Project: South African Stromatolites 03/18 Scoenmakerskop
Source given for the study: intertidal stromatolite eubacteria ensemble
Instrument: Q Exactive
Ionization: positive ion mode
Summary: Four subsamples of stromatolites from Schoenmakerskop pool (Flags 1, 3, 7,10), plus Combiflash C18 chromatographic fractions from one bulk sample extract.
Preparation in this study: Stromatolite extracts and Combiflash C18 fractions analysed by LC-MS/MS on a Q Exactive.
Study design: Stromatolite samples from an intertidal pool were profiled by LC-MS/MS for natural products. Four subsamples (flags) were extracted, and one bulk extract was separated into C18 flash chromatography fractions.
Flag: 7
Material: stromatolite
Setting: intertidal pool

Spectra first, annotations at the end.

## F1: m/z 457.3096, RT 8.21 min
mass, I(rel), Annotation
93.0700, 22, C7H9+
95.0492, 20, C6H7O+
105.0700, 23, C8H9+
119.0857, 33, C9H11+
133.0648, 100, C9H9O+
133.1011, 21, C10H13+
143.0856, 17, C11H11+
145.1013, 26, C11H13+
157.1013, 26, C12H13+
203.1432, 40, C14H19O+
## F2: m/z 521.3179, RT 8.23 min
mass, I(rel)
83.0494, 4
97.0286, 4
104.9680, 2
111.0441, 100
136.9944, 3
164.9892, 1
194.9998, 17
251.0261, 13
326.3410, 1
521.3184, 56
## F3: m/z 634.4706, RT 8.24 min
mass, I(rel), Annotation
81.0701, 17, C6H9+
95.0856, 18, C7H11+
124.0064, 18, C2H6NO3S+
278.2842, 19, C19H36N+
360.2569, 41, C19H38NO3S+
378.2675, 100, C19H40NO4S+
396.2782, 21, C19H42NO5S+
580.4400, 16, C34H62NO4S+ loss of 3 H2O
598.4501, 42, C34H64NO5S+ loss of 2 H2O
616.4608, 46, C34H66NO6S+ loss of H2O
## F4: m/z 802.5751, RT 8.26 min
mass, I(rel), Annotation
81.0702, 8, C6H9+
95.0855, 8, C7H11+
140.0682, 31, 
184.0735, 100, C5H15NO4P+
313.2739, 49, C19H37O3+
417.2980, 10, 
507.4039, 7, 
547.4368, 9, 
681.5435, 47, 
715.5609, 9, 
## F5: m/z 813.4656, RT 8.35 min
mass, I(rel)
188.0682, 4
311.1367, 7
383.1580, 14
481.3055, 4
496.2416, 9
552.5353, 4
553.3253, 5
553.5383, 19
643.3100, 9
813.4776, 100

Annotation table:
F1 (457.3096): Composition C32H41O2+; not identified further.
F2 (521.3179): No confident match or formula.
F3 (634.4706): Ion C34H68NO7S+; neutral C34H67NO7S, RDBE 2; structure open.
F4 (802.5751): Ion formula probably C47H81NO7P+. Class: Glycerophospholipids.
F5 (813.4656): Not annotated.
